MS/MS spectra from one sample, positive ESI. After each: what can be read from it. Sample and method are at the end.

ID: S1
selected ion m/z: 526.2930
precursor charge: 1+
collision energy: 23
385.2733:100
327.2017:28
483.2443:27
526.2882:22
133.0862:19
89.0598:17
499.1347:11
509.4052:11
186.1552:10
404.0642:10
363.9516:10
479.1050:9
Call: lysophosphatidylethanolamine; LPE 22:6; C27H44NO7P; [M+H]+. It comes off at 4.4 min.

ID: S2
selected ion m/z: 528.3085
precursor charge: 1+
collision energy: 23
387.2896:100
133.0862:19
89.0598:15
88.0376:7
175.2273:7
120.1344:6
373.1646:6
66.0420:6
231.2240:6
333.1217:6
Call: lysophosphatidylethanolamine; LPE 22:5; C27H46NO7P; [M+H]+. It comes off at 4.4 min.

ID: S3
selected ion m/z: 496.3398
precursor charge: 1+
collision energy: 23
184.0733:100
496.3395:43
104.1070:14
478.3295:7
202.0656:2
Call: Composition C24H51NO7P+; not identified further. Confidence 0.99. It comes off at 4.5 min.

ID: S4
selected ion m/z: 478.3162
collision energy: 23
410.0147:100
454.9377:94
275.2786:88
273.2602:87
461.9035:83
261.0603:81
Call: Not annotated. It comes off at 4.5 min.

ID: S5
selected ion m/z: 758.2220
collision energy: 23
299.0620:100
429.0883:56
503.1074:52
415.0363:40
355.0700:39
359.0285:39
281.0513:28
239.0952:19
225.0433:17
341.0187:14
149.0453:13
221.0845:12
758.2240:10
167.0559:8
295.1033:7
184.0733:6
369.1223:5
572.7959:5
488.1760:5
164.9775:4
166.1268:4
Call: Not annotated. It comes off at 4.5 min.

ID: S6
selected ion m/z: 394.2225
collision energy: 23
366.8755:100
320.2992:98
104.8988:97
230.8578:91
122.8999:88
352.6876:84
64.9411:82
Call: No confident match or formula. It comes off at 4.4 min.

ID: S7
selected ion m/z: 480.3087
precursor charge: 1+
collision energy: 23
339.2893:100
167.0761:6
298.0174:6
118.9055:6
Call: Composition C23H47NO7P+; not identified further. Confidence 0.96. It comes off at 4.5 min.

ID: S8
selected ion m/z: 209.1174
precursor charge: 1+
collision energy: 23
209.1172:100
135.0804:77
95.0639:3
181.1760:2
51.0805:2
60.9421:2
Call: Composition C12H17O3+; not identified further. Confidence 0.96. It comes off at 4.5 min.

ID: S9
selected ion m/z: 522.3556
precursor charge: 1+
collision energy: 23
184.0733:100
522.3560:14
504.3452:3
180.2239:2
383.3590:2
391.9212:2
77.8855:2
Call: Composition C26H53NO7P+; not identified further. Confidence 1.00. It comes off at 4.5 min.

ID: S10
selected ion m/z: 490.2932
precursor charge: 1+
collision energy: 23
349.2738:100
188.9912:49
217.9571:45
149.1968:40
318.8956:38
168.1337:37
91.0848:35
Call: LPE 19:3, C24H44NO7P, [M+H]+; lysophosphatidylethanolamine by its class-specific fragments. It comes off at 4.5 min.

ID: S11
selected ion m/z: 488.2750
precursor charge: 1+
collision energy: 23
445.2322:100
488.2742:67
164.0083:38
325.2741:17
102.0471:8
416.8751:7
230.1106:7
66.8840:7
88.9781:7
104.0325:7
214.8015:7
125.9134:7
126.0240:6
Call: C22H44NNaO7P+; most likely C22H44NO7P as [M+Na]+. No structure assigned. Confidence 0.95. It comes off at 4.4 min.

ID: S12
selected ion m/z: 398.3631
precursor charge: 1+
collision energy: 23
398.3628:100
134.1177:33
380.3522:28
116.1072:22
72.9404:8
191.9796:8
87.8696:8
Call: C24H48NO3+; most likely C24H47NO3 as [M+H]+. No structure assigned. Confidence 0.86. It comes off at 4.5 min.

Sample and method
Source: Homo sapiens
Acquired on: Thermo Orbitrap Exploris 240
Preparation in this study: Cells washed with PBS, scraped in cold 50% methanol, lipids extracted twice with chloroform, dried, resuspended in methanol:chloroform:isopropanol 1:1:1; reverse-phase C18 UHPLC, Orbitrap Exploris 240, positive mode, full scan with dd-MS2.
Study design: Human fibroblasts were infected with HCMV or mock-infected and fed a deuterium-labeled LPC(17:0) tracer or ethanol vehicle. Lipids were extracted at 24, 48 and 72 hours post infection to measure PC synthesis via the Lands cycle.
Treatment: mock infection
Time: 72 hours post infection
Material: cultured fibroblast cells
Strain: HFF-hTERT fibroblasts
Data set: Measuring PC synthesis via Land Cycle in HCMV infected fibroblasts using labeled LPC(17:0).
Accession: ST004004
